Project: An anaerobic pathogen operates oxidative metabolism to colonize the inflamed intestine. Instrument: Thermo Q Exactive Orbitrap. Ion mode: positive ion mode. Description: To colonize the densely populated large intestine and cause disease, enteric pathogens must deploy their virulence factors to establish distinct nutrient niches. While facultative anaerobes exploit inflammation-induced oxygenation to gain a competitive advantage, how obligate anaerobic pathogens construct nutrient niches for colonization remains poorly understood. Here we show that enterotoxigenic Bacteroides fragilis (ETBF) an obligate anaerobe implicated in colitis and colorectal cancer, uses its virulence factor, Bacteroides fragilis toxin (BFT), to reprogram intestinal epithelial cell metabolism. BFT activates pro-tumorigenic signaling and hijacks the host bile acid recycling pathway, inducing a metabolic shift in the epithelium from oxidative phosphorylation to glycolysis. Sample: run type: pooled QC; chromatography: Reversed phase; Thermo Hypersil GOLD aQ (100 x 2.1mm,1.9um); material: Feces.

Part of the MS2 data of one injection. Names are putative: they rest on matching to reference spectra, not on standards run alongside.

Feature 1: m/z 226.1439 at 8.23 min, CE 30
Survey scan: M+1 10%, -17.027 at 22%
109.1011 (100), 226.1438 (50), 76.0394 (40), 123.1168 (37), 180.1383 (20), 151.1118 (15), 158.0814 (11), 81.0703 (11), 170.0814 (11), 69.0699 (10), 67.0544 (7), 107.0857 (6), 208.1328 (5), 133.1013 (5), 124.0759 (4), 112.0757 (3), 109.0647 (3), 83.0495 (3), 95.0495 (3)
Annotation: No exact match. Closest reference: *N=CC(=O)O with * = one 8:1 acyl chain ([M+H]+ 198.1125), shifted by +28.0313 (+C2H4). Ion C12H20NO3+, neutral C12H19NO3. The link is tentative.
Peaks:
  m/z 67.0544 C5H7+
  m/z 76.0394 C2H6NO2+
  m/z 81.0703 C6H9+
  m/z 83.0495 C5H7O+
  m/z 95.0495 C6H7O+
  m/z 107.0857 C8H11+
  m/z 109.0647 C7H9O+
  m/z 109.1011 C8H13+
  m/z 123.1168 C9H15+
  m/z 133.1013 C10H13+ (loss of C2H7NO3)
  m/z 151.1118 C10H15O+ (loss of C2H5NO2)
  m/z 180.1383 C11H18NO+ (loss of CH2O2)
  m/z 226.1438 C12H20NO3+ precursor

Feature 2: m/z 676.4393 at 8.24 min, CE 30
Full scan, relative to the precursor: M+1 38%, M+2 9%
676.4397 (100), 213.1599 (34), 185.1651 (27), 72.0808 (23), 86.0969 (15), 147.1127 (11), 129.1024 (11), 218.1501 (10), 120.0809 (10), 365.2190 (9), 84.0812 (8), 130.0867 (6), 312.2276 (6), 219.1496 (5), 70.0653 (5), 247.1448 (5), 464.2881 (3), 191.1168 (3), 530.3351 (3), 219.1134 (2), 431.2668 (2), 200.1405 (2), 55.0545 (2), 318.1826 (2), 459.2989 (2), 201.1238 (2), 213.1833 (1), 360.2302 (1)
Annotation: C34H58N7O7+; most likely C34H57N7O7 as [M+H]+. No structure assigned. (p = 0.99).
Peaks:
  m/z 55.0545 C4H7+
  m/z 70.0653 C4H8N+
  m/z 72.0808 C4H10N+
  m/z 84.0812 C5H10N+
  m/z 86.0969 C5H12N+
  m/z 120.0809 C8H10N+
  m/z 129.1024 C6H13N2O+
  m/z 130.0867 C6H12NO2+
  m/z 147.1127 C6H15N2O2+
  m/z 185.1651 C10H21N2O+
  m/z 201.1238 C9H17N2O3+
  m/z 213.1599 C11H21N2O2+
  m/z 218.1501 C9H20N3O3+
  m/z 219.1134 C12H15N2O2+
  m/z 219.1496 C13H19N2O+
  m/z 247.1448 C14H19N2O2+
  m/z 312.2276 C16H30N3O3+
  m/z 365.2190 C18H29N4O4+
  m/z 464.2881 C23H38N5O5+
  m/z 530.3351 C28H44N5O5+
  m/z 676.4397 C34H58N7O7+ precursor

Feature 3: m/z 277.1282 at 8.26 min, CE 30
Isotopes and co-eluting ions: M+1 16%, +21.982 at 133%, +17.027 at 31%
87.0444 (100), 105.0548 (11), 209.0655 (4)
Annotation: C12H21O7+; most likely C12H20O7 as [M+H]+. No structure assigned. (p = 0.72).
Possible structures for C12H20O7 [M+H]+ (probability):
  3R-[3R-(3R-Hydroxybutyryloxy)-butyryloxy)buteric acid, CC(O)CC(=O)OC(C)CC(=O)OC(C)CC(=O)O, p=41%
  none of these, p=59%
Peaks:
  m/z 87.0444 C4H7O2+
  m/z 105.0548 C4H9O3+

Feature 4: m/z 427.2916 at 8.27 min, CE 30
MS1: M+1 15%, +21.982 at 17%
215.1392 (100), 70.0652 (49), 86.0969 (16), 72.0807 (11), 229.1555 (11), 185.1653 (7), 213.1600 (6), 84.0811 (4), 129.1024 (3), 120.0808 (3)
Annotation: C21H39N4O5+; most likely C21H38N4O5 as [M+H]+. No structure assigned. Likely class: Polypeptides. (p = 0.99).
Possible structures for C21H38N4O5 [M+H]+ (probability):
  CC(C)CC(NC(=O)C(N)C(C)C)C(=O)N1CCCC1C(=O)NC(C(=O)O)C(C)C, p=15%
  CCC(C)C(NC(=O)C(N)C(C)C)C(=O)N1CCCC1C(=O)NC(C(=O)O)C(C)C (in silico), p=7%
  none of these, p=78%
Peaks:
  m/z 70.0652 C4H8N+
  m/z 72.0807 C4H10N+
  m/z 86.0969 C5H12N+
  m/z 185.1653 C10H21N2O+
  m/z 213.1600 C11H21N2O2+
  m/z 215.1392 C10H19N2O3+
  m/z 229.1555 C11H21N2O3+

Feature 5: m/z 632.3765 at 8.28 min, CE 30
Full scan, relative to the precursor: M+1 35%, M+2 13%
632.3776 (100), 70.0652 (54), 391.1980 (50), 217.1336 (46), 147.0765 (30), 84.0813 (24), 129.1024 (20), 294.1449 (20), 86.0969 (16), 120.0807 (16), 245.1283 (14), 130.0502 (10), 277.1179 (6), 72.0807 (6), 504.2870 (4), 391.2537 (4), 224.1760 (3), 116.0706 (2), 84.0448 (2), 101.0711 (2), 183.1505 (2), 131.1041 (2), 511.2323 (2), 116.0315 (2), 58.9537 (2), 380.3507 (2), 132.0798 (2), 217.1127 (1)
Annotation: C31H50N7O7+; most likely C31H49N7O7 as [M+H]+. No structure assigned. Likely class: Polypeptides. (p = 0.91).
Peaks:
  m/z 70.0652 C4H8N+
  m/z 72.0807 C4H10N+
  m/z 84.0448 C4H6NO+
  m/z 84.0813 C5H10N+
  m/z 86.0969 C5H12N+
  m/z 116.0706 C5H10NO2+
  m/z 120.0807 C8H10N+
  m/z 129.1024 C6H13N2O+
  m/z 130.0502 C5H8NO3+
  m/z 147.0765 C5H11N2O3+
  m/z 217.1336 C13H17N2O+
  m/z 224.1760 C12H22N3O+
  m/z 245.1283 C14H17N2O2+
  m/z 277.1179 C14H17N2O4+
  m/z 294.1449 C14H20N3O4+
  m/z 391.1980 C19H27N4O5+
  m/z 632.3776 C31H50N7O7+ precursor

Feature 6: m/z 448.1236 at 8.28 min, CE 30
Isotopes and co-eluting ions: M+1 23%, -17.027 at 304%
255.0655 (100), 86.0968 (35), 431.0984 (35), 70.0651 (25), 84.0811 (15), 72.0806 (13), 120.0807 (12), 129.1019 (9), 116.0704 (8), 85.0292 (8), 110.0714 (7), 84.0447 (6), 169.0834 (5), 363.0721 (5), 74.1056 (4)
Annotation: The ion is C21H22NO10+. (p = 0.98).
Peaks:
  m/z 85.0292 C4H5O2+
  m/z 255.0655 C15H11O4+
  m/z 363.0721 C17H15O9+ (loss of C4H7NO)
  m/z 431.0984 C21H19O10+ (loss of NH3)

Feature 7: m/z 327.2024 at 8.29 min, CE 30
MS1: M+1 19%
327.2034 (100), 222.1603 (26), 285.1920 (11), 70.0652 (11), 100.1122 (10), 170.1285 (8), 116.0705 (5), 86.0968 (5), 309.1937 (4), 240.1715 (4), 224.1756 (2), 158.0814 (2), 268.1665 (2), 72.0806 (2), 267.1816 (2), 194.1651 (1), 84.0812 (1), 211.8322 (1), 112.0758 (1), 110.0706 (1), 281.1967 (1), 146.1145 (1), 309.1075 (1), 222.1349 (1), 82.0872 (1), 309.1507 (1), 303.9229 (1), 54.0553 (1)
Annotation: C15H27N4O4+; most likely C15H26N4O4 as [M+H]+. No structure assigned. Likely class: Carboxylic acids and derivatives. (p = 0.92).
Peaks:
  m/z 70.0652 C4H8N+
  m/z 72.0806 C4H10N+
  m/z 84.0812 C5H10N+
  m/z 86.0968 C5H12N+
  m/z 100.1122 C6H14N+
  m/z 110.0706 C5H8N3+
  m/z 112.0758 C6H10NO+
  m/z 116.0705 C5H10NO2+
  m/z 158.0814 C7H12NO3+
  m/z 170.1285 C8H16N3O+
  m/z 194.1651 C11H20N3+
  m/z 222.1603 C12H20N3O+
  m/z 224.1756 C12H22N3O+
  m/z 240.1715 C12H22N3O2+ (loss of C3H5NO2)
  m/z 267.1816 C13H23N4O2+ (loss of C2H4O2)
  m/z 268.1665 C13H22N3O3+ (loss of C2H5NO)
  m/z 281.1967 C14H25N4O2+ (loss of CH2O2)
  m/z 285.1920 C13H25N4O3+ (loss of C2H2O)
  m/z 327.2034 C15H27N4O4+ precursor

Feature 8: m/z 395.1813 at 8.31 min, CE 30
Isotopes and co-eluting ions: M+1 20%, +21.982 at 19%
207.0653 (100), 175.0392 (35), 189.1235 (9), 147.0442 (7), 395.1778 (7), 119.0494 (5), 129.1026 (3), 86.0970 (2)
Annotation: C19H27N2O7+; most likely C19H26N2O7 as [M+H]+. No structure assigned. Likely class: Cinnamic acids and derivatives. (p = 0.99).
Possible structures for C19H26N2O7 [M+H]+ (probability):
  COc1cc(C=CC(=O)NCCCCC(NC(C)=O)C(=O)O)cc(OC)c1O (in silico), p=20%
  none of these, p=80%
Peaks:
  m/z 119.0494 C8H7O+
  m/z 147.0442 C9H7O2+
  m/z 175.0392 C10H7O3+
  m/z 189.1235 C8H17N2O3+
  m/z 207.0653 C11H11O4+
  m/z 395.1778 C19H27N2O7+ precursor

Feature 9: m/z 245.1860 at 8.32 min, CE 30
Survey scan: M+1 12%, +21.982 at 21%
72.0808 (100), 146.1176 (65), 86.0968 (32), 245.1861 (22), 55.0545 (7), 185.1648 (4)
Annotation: C12H25N2O3+; most likely C12H24N2O3 as [M+H]+. No structure assigned. Likely class: Carboxylic acids and derivatives. (p = 0.99).
Peaks:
  m/z 55.0545 C4H7+
  m/z 72.0808 C4H10N+
  m/z 86.0968 C5H12N+
  m/z 146.1176 C7H16NO2+ (loss of C5H9NO)
  m/z 185.1648 C10H21N2O+ (loss of C2H4O2)
  m/z 245.1861 C12H25N2O3+ precursor

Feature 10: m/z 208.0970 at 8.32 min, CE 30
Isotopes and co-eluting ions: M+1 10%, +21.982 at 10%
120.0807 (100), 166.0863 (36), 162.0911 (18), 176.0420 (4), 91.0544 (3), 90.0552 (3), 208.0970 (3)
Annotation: [M+H]+, C11H13NO3, CC(=O)NC(Cc1ccccc1)C(=O)O, N-acetylphenylalanine [level 2]. (Carboxylic acids and derivatives).
Peaks:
  m/z 120.0807 C8H10N+ phenylalanine immonium
  m/z 162.0911 C10H12NO+ (loss of CH2O2)
  m/z 166.0863 C9H12NO2+ (loss of C2H2O)
  m/z 208.0970 C11H14NO3+ precursor

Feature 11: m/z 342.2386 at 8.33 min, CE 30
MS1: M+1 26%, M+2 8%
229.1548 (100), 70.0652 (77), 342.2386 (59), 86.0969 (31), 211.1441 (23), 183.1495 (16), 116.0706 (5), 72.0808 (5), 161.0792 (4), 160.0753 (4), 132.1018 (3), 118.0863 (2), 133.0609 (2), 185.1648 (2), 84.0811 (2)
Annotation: Level 2: diprotin A | C17H31N3O4 | [M+H]+ | O=C(O)C(NC(=O)C1CCCN1C(=O)C(N)C(C)CC)C(C)CC Stereochemistry is not determined. Class: Organic acids and derivatives > Carboxylic acids and derivatives.
Peaks:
  m/z 70.0652 C4H8N+
  m/z 72.0808 C4H10N+
  m/z 84.0811 C5H10N+
  m/z 86.0969 C5H12N+
  m/z 116.0706 C5H10NO2+
  m/z 118.0863 C5H12NO2+
  m/z 132.1018 C6H14NO2+
  m/z 183.1495 C10H19N2O+
  m/z 211.1441 C11H19N2O2+
  m/z 229.1548 C11H21N2O3+
  m/z 342.2386 C17H32N3O4+ precursor

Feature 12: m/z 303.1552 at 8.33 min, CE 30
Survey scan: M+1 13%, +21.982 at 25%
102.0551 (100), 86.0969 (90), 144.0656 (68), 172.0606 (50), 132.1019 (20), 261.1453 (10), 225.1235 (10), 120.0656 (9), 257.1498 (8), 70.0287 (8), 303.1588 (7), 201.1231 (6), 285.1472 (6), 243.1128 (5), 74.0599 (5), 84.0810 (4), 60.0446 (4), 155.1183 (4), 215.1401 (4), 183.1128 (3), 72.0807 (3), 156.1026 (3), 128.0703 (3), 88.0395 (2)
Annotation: C13H23N2O6+; most likely C13H22N2O6 as [M+H]+. No structure assigned. Likely class: Carboxylic acids and derivatives. (p = 0.88).
Peaks:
  m/z 60.0446 C2H6NO+
  m/z 70.0287 C3H4NO+
  m/z 74.0599 C3H8NO+
  m/z 84.0810 C5H10N+
  m/z 86.0969 C5H12N+
  m/z 102.0551 C4H8NO2+
  m/z 120.0656 C4H10NO3+
  m/z 132.1019 C6H14NO2+
  m/z 144.0656 C6H10NO3+
  m/z 172.0606 C7H10NO4+
  m/z 201.1231 C9H17N2O3+
  m/z 225.1235 C11H17N2O3+ (loss of C2H6O3)
  m/z 257.1498 C12H21N2O4+ (loss of CH2O2)
  m/z 261.1453 C11H21N2O5+ (loss of C2H2O)
  m/z 303.1588 C13H23N2O6+ precursor

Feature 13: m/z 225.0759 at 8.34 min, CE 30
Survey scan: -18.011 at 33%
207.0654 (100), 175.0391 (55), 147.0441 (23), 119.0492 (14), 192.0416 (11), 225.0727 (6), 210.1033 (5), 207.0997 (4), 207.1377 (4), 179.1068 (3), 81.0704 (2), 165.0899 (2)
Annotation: C11H12O5, seen as [M+H]+. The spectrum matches Sinapic acid, COc1cc(C=CC(=O)O)cc(OC)c1O (MSI level 2). Compound class: Phenylpropanoids and polyketides / Cinnamic acids and derivatives.
Peaks:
  m/z 119.0492 C8H7O+
  m/z 147.0441 C9H7O2+ coumaroyl acylium
  m/z 175.0391 C10H7O3+ (loss of CH6O2)
  m/z 192.0416 C10H8O4+•
  m/z 207.0654 C11H11O4+ (loss of H2O)

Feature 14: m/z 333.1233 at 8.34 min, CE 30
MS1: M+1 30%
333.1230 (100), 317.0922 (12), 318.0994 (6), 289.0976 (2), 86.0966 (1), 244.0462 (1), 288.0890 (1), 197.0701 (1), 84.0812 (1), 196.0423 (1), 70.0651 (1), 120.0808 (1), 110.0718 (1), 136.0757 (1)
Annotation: The ion is C20H17N2O3+. (p = 0.96).
Peaks:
  m/z 70.0651 C4H8N+
  m/z 120.0808 C8H10N+
  m/z 136.0757 C8H10NO+
  m/z 197.0701 C12H9N2O+
  m/z 288.0890 C18H12N2O2+•
  m/z 289.0976 C18H13N2O2+ (loss of C2H4O)
  m/z 317.0922 C19H13N2O3+ (loss of CH4)
  m/z 318.0994 C19H14N2O3+•
  m/z 333.1230 C20H17N2O3+ precursor

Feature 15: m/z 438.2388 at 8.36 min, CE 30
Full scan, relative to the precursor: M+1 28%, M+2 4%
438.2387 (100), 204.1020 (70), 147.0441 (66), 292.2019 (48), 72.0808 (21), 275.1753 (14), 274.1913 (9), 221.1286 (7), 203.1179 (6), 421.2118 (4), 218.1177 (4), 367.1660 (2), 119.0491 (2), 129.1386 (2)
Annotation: Formula C25H31N3O4, ion [M+H]+. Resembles Dicoumaroyl Spermidine (O=C(C=Cc1ccc(O)cc1)NCCCCNCCCNC(=O)C=Cc1ccc(O)cc1) but not peak for peak; possibly an isomer. Belongs to Benzenoids / Benzene and substituted derivatives.
Peaks:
  m/z 72.0808 C4H10N+
  m/z 119.0491 C8H7O+
  m/z 129.1386 C7H17N2+
  m/z 147.0441 C9H7O2+
  m/z 203.1179 C12H15N2O+
  m/z 204.1020 C12H14NO2+
  m/z 221.1286 C12H17N2O2+
  m/z 274.1913 C16H24N3O+
  m/z 275.1753 C16H23N2O2+
  m/z 292.2019 C16H26N3O2+
  m/z 421.2118 C25H29N2O4+ (loss of NH3)
  m/z 438.2387 C25H32N3O4+ precursor

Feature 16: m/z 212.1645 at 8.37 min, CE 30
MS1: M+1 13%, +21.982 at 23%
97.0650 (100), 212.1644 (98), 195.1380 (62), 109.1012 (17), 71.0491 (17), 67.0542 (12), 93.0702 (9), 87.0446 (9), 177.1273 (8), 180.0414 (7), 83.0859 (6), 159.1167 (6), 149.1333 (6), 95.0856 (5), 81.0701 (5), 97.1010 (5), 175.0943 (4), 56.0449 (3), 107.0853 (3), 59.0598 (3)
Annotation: The ion is C12H22NO2+. (p = 1.00).
Peaks:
  m/z 67.0542 C5H7+
  m/z 71.0491 C4H7O+
  m/z 81.0701 C6H9+
  m/z 83.0859 C6H11+
  m/z 87.0446 C4H7O2+
  m/z 93.0702 C7H9+
  m/z 95.0856 C7H11+
  m/z 97.0650 C6H9O+
  m/z 97.1010 C7H13+
  m/z 109.1012 C8H13+
  m/z 149.1333 C11H17+ (loss of CH5NO2)
  m/z 159.1167 C12H15+ (loss of 2 H2O + NH3)
  m/z 177.1273 C12H17O+ (loss of H2O + NH3)
  m/z 195.1380 C12H19O2+ (loss of NH3)
  m/z 212.1644 C12H22NO2+ precursor

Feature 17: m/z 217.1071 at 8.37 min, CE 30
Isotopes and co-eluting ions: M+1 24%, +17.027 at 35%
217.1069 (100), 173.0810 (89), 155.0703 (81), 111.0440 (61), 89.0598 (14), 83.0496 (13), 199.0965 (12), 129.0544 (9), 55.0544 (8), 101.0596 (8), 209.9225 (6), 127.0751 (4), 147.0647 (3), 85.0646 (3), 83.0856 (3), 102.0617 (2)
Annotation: The ion is C10H17O5+. (p = 0.99).
Peaks:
  m/z 55.0544 C4H7+
  m/z 83.0496 C5H7O+
  m/z 89.0598 C4H9O2+
  m/z 101.0596 C5H9O2+
  m/z 111.0440 C6H7O2+
  m/z 127.0751 C7H11O2+ (loss of C3H6O3)
  m/z 129.0544 C6H9O3+ (loss of C4H8O2)
  m/z 155.0703 C8H11O3+ (loss of C2H6O2)
  m/z 173.0810 C8H13O4+ (loss of C2H4O)
  m/z 199.0965 C10H15O4+ (loss of H2O)
  m/z 217.1069 C10H17O5+ precursor

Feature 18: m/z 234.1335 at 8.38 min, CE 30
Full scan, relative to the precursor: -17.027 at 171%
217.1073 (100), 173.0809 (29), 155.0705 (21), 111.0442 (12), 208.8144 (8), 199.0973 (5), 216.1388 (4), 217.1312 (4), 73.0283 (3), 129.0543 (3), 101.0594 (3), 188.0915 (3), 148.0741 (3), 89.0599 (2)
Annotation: The ion is C10H20NO5+. (p = 1.00).
Peaks:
  m/z 111.0442 C6H7O2+
  m/z 155.0705 C8H11O3+ (loss of C2H9NO2)
  m/z 173.0809 C8H13O4+ (loss of C2H7NO)
  m/z 199.0973 C10H15O4+ (loss of H2O + NH3)
  m/z 217.1073 C10H17O5+ (loss of NH3)

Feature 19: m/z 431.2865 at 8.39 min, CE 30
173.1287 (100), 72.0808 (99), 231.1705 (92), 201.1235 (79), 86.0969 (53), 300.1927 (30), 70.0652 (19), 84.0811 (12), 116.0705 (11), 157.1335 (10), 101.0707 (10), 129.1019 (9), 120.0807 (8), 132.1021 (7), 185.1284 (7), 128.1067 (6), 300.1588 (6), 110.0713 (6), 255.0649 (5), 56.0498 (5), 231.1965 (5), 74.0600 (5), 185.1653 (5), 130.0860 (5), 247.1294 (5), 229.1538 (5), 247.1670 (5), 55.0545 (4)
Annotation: C20H39N4O6+; most likely C20H38N4O6 as [M+H]+. No structure assigned. (p = 0.97).
Peaks:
  m/z 55.0545 C4H7+
  m/z 56.0498 C3H6N+
  m/z 70.0652 C4H8N+
  m/z 72.0808 C4H10N+
  m/z 74.0600 C3H8NO+
  m/z 84.0811 C5H10N+
  m/z 86.0969 C5H12N+
  m/z 101.0707 C4H9N2O+
  m/z 110.0713 C5H8N3+
  m/z 116.0705 C5H10NO2+
  m/z 120.0807 C8H10N+
  m/z 128.1067 C7H14NO+
  m/z 129.1019 C6H13N2O+
  m/z 130.0860 C6H12NO2+
  m/z 132.1021 C6H14NO2+
  m/z 157.1335 C8H17N2O+
  m/z 173.1287 C8H17N2O2+
  m/z 185.1284 C9H17N2O2+
  m/z 185.1653 C10H21N2O+
  m/z 201.1235 C9H17N2O3+
  m/z 231.1705 C11H23N2O3+
  m/z 231.1965 C13H27O3+
  m/z 247.1294 C10H19N2O5+
  m/z 300.1927 C14H26N3O4+

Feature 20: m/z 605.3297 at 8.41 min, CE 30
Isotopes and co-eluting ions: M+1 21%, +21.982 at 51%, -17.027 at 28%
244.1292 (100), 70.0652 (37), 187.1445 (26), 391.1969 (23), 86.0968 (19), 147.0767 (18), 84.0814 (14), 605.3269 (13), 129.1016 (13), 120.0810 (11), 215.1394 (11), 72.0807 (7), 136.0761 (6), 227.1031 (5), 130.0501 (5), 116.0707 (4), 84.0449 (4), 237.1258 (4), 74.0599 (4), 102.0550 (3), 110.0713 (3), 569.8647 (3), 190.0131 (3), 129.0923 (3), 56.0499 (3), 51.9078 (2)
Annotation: C29H45N6O8+; most likely C29H44N6O8 as [M+H]+. No structure assigned. Likely class: Polypeptides. (p = 0.94).
Peaks:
  m/z 70.0652 C4H8N+
  m/z 72.0807 C4H10N+
  m/z 84.0449 C4H6NO+
  m/z 84.0814 C5H10N+
  m/z 86.0968 C5H12N+
  m/z 116.0707 C5H10NO2+
  m/z 120.0810 C8H10N+
  m/z 129.1016 C6H13N2O+
  m/z 130.0501 C5H8NO3+
  m/z 136.0761 C8H10NO+
  m/z 147.0767 C5H11N2O3+
  m/z 187.1445 C9H19N2O2+
  m/z 215.1394 C10H19N2O3+
  m/z 244.1292 C10H18N3O4+
  m/z 391.1969 C19H27N4O5+
  m/z 605.3269 C29H45N6O8+ precursor

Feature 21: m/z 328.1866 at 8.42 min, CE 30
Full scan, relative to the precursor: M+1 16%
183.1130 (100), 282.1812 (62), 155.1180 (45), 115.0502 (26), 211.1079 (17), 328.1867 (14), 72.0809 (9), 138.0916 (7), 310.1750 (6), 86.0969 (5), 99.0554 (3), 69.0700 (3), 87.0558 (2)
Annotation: Ion formula probably C15H26N3O5+. (p = 0.77).
Peaks:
  m/z 72.0809 C4H10N+
  m/z 86.0969 C5H12N+
  m/z 115.0502 C4H7N2O2+
  m/z 138.0916 C8H12NO+
  m/z 155.1180 C8H15N2O+
  m/z 183.1130 C9H15N2O2+
  m/z 211.1079 C10H15N2O3+
  m/z 282.1812 C14H24N3O3+ (loss of CH2O2)
  m/z 328.1867 C15H26N3O5+ precursor

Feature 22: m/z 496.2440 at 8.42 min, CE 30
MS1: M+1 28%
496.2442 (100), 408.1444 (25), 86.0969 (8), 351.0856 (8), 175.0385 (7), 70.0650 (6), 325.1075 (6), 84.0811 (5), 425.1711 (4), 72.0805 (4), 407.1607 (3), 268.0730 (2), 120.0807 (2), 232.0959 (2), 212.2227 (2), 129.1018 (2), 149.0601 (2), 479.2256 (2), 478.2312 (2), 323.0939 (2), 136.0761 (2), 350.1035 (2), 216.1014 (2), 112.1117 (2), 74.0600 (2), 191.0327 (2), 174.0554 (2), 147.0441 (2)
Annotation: C27H34N3O6+; most likely C27H33N3O6 as [M+H]+. No structure assigned. (p = 0.94).
Possible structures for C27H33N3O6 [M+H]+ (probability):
  COc1ccc2cc1Oc1cc(cc(OC)c1O)C=CC(=O)NCCCCNCCCNC(=O)C=C2, p=7%
  COc1cc2ccc1Oc1cc(cc(OC)c1O)C=CC(=O)NCCCCNCCCNC(=O)C=C2 (in silico), p=5%
  COc1c2ccc(c1OC)Oc1cc(ccc1O)C=CC(=O)NCCCNCCCCNC(=O)C=C2, p=4%
  none of these, p=84%
Peaks:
  m/z 70.0650 C4H8N+
  m/z 72.0805 C4H10N+
  m/z 74.0600 C3H8NO+
  m/z 84.0811 C5H10N+
  m/z 86.0969 C5H12N+
  m/z 112.1117 C7H14N+
  m/z 120.0807 C8H10N+
  m/z 129.1018 C6H13N2O+
  m/z 136.0761 C8H10NO+
  m/z 147.0441 C9H7O2+
  m/z 149.0601 C9H9O2+
  m/z 174.0554 C10H8NO2+
  m/z 175.0385 C10H7O3+
  m/z 216.1014 C13H14NO2+
  m/z 325.1075 C19H17O5+
  m/z 350.1035 C20H16NO5+
  m/z 351.0856 C20H15O6+
  m/z 407.1607 C23H23N2O5+ (loss of C4H11NO)
  m/z 408.1444 C23H22NO6+ (loss of C4H12N2)
  m/z 425.1711 C23H25N2O6+ (loss of C4H9N)
  m/z 496.2442 C27H34N3O6+ precursor
